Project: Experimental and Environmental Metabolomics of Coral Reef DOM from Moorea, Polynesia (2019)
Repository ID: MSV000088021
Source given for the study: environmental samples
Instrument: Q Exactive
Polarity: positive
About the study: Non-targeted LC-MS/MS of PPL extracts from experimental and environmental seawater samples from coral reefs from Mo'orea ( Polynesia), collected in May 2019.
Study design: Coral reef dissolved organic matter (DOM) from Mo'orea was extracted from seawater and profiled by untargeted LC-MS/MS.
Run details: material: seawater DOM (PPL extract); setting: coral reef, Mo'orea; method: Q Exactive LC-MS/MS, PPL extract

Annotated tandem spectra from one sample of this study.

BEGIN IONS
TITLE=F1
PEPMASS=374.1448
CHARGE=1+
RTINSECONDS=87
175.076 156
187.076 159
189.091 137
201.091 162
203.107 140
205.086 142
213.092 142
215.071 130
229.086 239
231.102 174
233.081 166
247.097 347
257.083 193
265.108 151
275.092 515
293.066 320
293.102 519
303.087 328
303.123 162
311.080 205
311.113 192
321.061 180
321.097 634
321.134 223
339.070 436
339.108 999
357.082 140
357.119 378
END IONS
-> Likely formula C16H20O9 ([M+NH4]+, ion C16H24NO9+).
Assigned peaks: 175.076: C11H11O2+ loss of C5H13NO7; 187.076: C12H11O2+ loss of C4H13NO7; 189.091: C12H13O2+ loss of C4H11NO7; 201.091: C13H13O2+ loss of C3H11NO7; 203.107: C13H15O2+ loss of C3H9NO7; 205.086: C12H13O3+ loss of C4H11NO6; 213.092: C14H13O2+ loss of C2H11NO7; 215.071: C13H11O3+ loss of C3H13NO6; 229.086: C14H13O3+ loss of C2H11NO6; 231.102: C14H15O3+ loss of C2H9NO6; 233.081: C13H13O4+ loss of C3H11NO5; 247.097: C14H15O4+ loss of C2H9NO5; 265.108: C14H17O5+ loss of C2H7NO4; 275.092: C15H15O5+ loss of CH9NO4; 293.066: C14H13O7+ loss of C2H11NO2; 293.102: C15H17O6+ loss of CH7NO3; 303.087: C16H15O6+ loss of H9NO3; 311.113: C15H19O7+ loss of CH5NO2; 321.097: C16H17O7+ loss of 2 H2O + NH3; 339.108: C16H19O8+ loss of H2O + NH3; 357.119: C16H21O9+ loss of NH3

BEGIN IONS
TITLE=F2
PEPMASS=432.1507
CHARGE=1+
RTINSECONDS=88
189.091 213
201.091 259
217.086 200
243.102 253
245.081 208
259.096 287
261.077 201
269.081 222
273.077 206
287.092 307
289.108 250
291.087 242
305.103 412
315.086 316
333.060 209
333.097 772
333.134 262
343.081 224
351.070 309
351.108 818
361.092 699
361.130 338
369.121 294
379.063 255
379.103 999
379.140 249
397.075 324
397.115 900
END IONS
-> Likely formula C18H22O11 ([M+NH4]+, ion C18H26NO11+).
Assigned peaks: 189.091: C12H13O2+; 201.091: C13H13O2+; 217.086: C13H13O3+; 243.102: C15H15O3+ loss of C3H11NO8; 259.096: C15H15O4+ loss of C3H11NO7; 269.081: C16H13O4+ loss of C2H13NO7; 273.077: C15H13O5+ loss of C3H13NO6; 287.092: C16H15O5+ loss of C2H11NO6; 289.108: C16H17O5+ loss of C2H9NO6; 291.087: C15H15O6+ loss of C3H11NO5; 305.103: C16H17O6+ loss of C2H9NO5; 315.086: C17H15O6+ loss of CH11NO5; 333.060: C16H13O8+ loss of C2H13NO3; 333.097: C17H17O7+ loss of CH9NO4; 343.081: C18H15O7+ loss of H11NO4; 351.108: C17H19O8+ loss of CH7NO3; 361.092: C18H17O8+ loss of H9NO3; 379.103: C18H19O9+ loss of 2 H2O + NH3

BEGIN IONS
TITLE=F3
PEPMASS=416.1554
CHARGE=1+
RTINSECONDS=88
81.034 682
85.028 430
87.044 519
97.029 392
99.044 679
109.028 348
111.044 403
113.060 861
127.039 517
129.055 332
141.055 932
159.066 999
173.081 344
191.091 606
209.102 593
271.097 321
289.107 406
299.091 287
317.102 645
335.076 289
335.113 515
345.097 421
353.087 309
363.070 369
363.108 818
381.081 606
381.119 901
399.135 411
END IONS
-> Likely formula C18H22O10 ([M+NH4]+, ion C18H26NO10+).
Assigned peaks: 81.034: C5H5O+; 85.028: C4H5O2+; 87.044: C4H7O2+; 97.029: C5H5O2+; 99.044: C5H7O2+; 109.028: C6H5O2+; 111.044: C6H7O2+; 113.060: C6H9O2+; 127.039: C6H7O3+; 129.055: C6H9O3+; 141.055: C7H9O3+; 159.066: C7H11O4+; 173.081: C8H13O4+; 191.091: C8H15O5+; 209.102: C8H17O6+; 271.097: C16H15O4+ loss of C2H11NO6; 289.107: C16H17O5+ loss of C2H9NO5; 299.091: C17H15O5+ loss of CH11NO5; 317.102: C17H17O6+ loss of CH9NO4; 335.076: C16H15O8+ loss of C2H11NO2; 335.113: C17H19O7+ loss of CH7NO3; 345.097: C18H17O7+ loss of H9NO3; 353.087: C16H17O9+ loss of C2H9NO; 363.108: C18H19O8+ loss of 2 H2O + NH3; 381.119: C18H21O9+ loss of H2O + NH3

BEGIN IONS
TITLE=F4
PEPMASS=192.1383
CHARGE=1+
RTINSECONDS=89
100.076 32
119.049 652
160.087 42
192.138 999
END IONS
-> Ion formula C12H18NO+; adduct and structure open.
Assigned peaks: 100.076: C5H10NO+ loss of C7H8; 119.049: C8H7O+ loss of C4H11N; 192.138: C12H18NO+ precursor

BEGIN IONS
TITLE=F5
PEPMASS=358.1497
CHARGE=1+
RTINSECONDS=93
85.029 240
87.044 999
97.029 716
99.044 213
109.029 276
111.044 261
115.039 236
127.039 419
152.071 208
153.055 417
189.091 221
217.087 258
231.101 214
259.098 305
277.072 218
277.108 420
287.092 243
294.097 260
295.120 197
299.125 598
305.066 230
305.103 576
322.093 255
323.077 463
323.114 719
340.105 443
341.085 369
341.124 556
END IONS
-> Ion formula C16H24NO8+; adduct and structure open.
Assigned peaks: 85.029: C4H5O2+; 87.044: C4H7O2+; 97.029: C5H5O2+; 99.044: C5H7O2+; 109.029: C6H5O2+; 111.044: C6H7O2+; 115.039: C5H7O3+; 127.039: C6H7O3+; 152.071: C8H10NO2+; 153.055: C8H9O3+; 189.091: C12H13O2+ loss of C4H11NO6; 217.087: C13H13O3+ loss of C3H11NO5; 231.101: C14H15O3+ loss of C2H9NO5; 277.072: C14H13O6+ loss of C2H11NO2; 277.108: C15H17O5+ loss of CH7NO3; 287.092: C16H15O5+ loss of H9NO3; 294.097: C14H16NO6+ loss of C2H8O2; 305.103: C16H17O6+ loss of 2 H2O + NH3; 341.124: C16H21O8+ loss of NH3

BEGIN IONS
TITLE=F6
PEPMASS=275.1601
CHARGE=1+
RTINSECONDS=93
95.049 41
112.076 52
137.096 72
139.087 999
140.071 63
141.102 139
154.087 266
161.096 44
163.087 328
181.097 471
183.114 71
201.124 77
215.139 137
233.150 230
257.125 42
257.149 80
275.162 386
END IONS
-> Ion formula C12H23N2O5+; adduct and structure open.
Assigned peaks: 95.049: C6H7O+ loss of C6H16N2O4; 112.076: C6H10NO+ loss of C6H13NO4; 137.096: C9H13O+ loss of C3H10N2O4; 139.087: C7H11N2O+ loss of C5H12O4; 140.071: C7H10NO2+ loss of C5H13NO3; 141.102: C7H13N2O+ loss of C5H10O4; 154.087: C8H12NO2+ loss of C4H11NO3; 161.096: C11H13O+ loss of CH10N2O4; 163.087: C9H11N2O+ loss of C3H12O4; 181.097: C9H13N2O2+ loss of C3H10O3; 183.114: C9H15N2O2+ loss of C3H8O3; 201.124: C9H17N2O3+ loss of C3H6O2; 215.139: C10H19N2O3+ loss of C2H4O2; 233.150: C10H21N2O4+ loss of C2H2O; 257.149: C12H21N2O4+ loss of H2O; 275.162: C12H23N2O5+ precursor

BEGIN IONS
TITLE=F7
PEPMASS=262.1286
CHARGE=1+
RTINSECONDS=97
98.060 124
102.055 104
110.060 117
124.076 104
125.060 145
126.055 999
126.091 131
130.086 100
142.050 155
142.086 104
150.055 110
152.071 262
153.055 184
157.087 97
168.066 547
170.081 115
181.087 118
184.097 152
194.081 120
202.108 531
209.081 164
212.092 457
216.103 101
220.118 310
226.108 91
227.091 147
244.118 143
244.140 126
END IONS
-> Ion formula C11H20NO6+; adduct and structure open.
Assigned peaks: 98.060: C5H8NO+ loss of C6H12O5; 102.055: C4H8NO2+ loss of C7H12O4; 110.060: C6H8NO+ loss of C5H12O5; 124.076: C7H10NO+ loss of C4H10O5; 125.060: C7H9O2+ loss of C4H11NO4; 126.055: C6H8NO2+ loss of C5H12O4; 126.091: C7H12NO+ loss of C4H8O5; 130.086: C6H12NO2+ loss of C5H8O4; 142.050: C6H8NO3+ loss of C5H12O3; 142.086: C7H12NO2+ loss of C4H8O4; 150.055: C8H8NO2+ loss of C3H12O4; 152.071: C8H10NO2+ loss of C3H10O4; 153.055: C8H9O3+ loss of C3H11NO3; 157.087: C8H13O3+ loss of C3H7NO3; 168.066: C8H10NO3+ loss of C3H10O3; 170.081: C8H12NO3+ loss of C3H8O3; 181.087: C10H13O3+ loss of CH7NO3; 184.097: C9H14NO3+ loss of C2H6O3; 194.081: C10H12NO3+ loss of CH8O3; 202.108: C9H16NO4+ loss of C2H4O2; 209.081: C11H13O4+ loss of 2 H2O + NH3; 212.092: C10H14NO4+ loss of CH6O2; 220.118: C9H18NO5+ loss of C2H2O; 226.108: C11H16NO4+ loss of 2 H2O; 227.091: C11H15O5+ loss of H2O + NH3; 244.118: C11H18NO5+ loss of H2O

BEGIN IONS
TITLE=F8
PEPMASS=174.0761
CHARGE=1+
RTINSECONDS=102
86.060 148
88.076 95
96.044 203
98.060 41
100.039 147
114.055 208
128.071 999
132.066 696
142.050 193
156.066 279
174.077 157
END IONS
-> Likely formula C7H11NO4 ([M+H]+, ion C7H12NO4+).
Assigned peaks: 86.060: C4H8NO+ loss of C3H4O3; 88.076: C4H10NO+ loss of C3H2O3; 96.044: C5H6NO+ loss of C2H6O3; 98.060: C5H8NO+ loss of C2H4O3; 100.039: C4H6NO2+ loss of C3H6O2; 114.055: C5H8NO2+ loss of C2H4O2; 128.071: C6H10NO2+ loss of CH2O2; 132.066: C5H10NO3+ loss of C2H2O; 142.050: C6H8NO3+ loss of CH4O; 156.066: C7H10NO3+ loss of H2O; 174.077: C7H12NO4+ precursor

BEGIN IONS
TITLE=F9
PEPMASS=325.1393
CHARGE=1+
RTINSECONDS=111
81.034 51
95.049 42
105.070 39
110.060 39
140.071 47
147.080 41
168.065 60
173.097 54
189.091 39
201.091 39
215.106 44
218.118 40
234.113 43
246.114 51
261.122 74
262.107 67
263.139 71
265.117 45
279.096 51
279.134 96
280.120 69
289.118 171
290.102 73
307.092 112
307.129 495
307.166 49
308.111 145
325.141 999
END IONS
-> Ion formula C15H21N2O6+; adduct and structure open.
Assigned peaks: 81.034: C5H5O+; 95.049: C6H7O+; 105.070: C8H9+; 110.060: C6H8NO+; 140.071: C7H10NO2+ loss of C8H11NO4; 147.080: C10H11O+ loss of C5H10N2O5; 168.065: C8H10NO3+ loss of C7H11NO3; 173.097: C12H13O+ loss of C3H8N2O5; 189.091: C12H13O2+ loss of C3H8N2O4; 201.091: C13H13O2+ loss of C2H8N2O4; 215.106: C14H15O2+ loss of CH6N2O4; 218.118: C13H16NO2+ loss of C2H5NO4; 234.113: C13H16NO3+ loss of C2H5NO3; 262.107: C14H16NO4+ loss of CH5NO2; 263.139: C14H19N2O3+ loss of CH2O3; 279.134: C14H19N2O4+ loss of CH2O2; 289.118: C15H17N2O4+ loss of 2 H2O; 290.102: C15H16NO5+ loss of H2O + NH3; 307.129: C15H19N2O5+ loss of H2O; 325.141: C15H21N2O6+ precursor

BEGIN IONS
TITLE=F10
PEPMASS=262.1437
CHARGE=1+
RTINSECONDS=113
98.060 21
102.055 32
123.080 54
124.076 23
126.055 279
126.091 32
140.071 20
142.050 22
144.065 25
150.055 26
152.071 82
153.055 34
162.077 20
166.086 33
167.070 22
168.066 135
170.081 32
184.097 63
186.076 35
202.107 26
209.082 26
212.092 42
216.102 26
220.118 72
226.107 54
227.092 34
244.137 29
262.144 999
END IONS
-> Ion formula C15H20NO3+; adduct and structure open.
Assigned peaks: 98.060: C5H8NO+ loss of C10H12O2; 102.055: C4H8NO2+ loss of C11H12O; 123.080: C8H11O+ loss of C7H9NO2; 124.076: C7H10NO+ loss of C8H10O2; 126.055: C6H8NO2+ loss of C9H12O; 126.091: C7H12NO+ loss of C8H8O2; 140.071: C7H10NO2+ loss of C8H10O; 142.050: C6H8NO3+ loss of C9H12; 144.065: C6H10NO3+ loss of C9H10; 150.055: C8H8NO2+ loss of C7H12O; 152.071: C8H10NO2+ loss of C7H10O; 153.055: C8H9O3+ loss of C7H11N; 166.086: C9H12NO2+ loss of C6H8O; 167.070: C9H11O3+ loss of C6H9N; 168.066: C8H10NO3+ loss of C7H10; 170.081: C8H12NO3+ loss of C7H8; 184.097: C9H14NO3+ loss of C6H6; 216.102: C13H14NO2+ loss of C2H6O; 262.144: C15H20NO3+ precursor

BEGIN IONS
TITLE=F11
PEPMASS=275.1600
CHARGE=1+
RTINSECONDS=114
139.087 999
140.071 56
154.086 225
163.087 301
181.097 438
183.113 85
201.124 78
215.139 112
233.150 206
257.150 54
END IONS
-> Ion formula C12H23N2O5+; adduct and structure open.
Assigned peaks: 139.087: C7H11N2O+ loss of C5H12O4; 140.071: C7H10NO2+ loss of C5H13NO3; 154.086: C8H12NO2+ loss of C4H11NO3; 163.087: C9H11N2O+ loss of C3H12O4; 181.097: C9H13N2O2+ loss of C3H10O3; 183.113: C9H15N2O2+ loss of C3H8O3; 201.124: C9H17N2O3+ loss of C3H6O2; 215.139: C10H19N2O3+ loss of C2H4O2; 233.150: C10H21N2O4+ loss of C2H2O; 257.150: C12H21N2O4+ loss of H2O

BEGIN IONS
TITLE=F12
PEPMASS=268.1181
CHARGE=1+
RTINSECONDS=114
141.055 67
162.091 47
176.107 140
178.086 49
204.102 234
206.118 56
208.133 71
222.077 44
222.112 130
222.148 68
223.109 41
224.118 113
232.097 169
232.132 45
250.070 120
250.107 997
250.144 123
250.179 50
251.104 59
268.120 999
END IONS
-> Likely formula C13H17NO5 ([M+H]+, ion C13H18NO5+).
Assigned peaks: 141.055: C7H9O3+ loss of C6H9NO2; 162.091: C10H12NO+ loss of C3H6O4; 176.107: C11H14NO+ loss of C2H4O4; 178.086: C10H12NO2+ loss of C3H6O3; 204.102: C12H14NO2+ loss of CH2O2 + H2O; 206.118: C12H16NO2+ loss of CH2O3; 222.112: C12H16NO3+ loss of CH2O2; 232.097: C13H14NO3+ loss of 2 H2O; 250.107: C13H16NO4+ loss of H2O; 268.120: C13H18NO5+ precursor
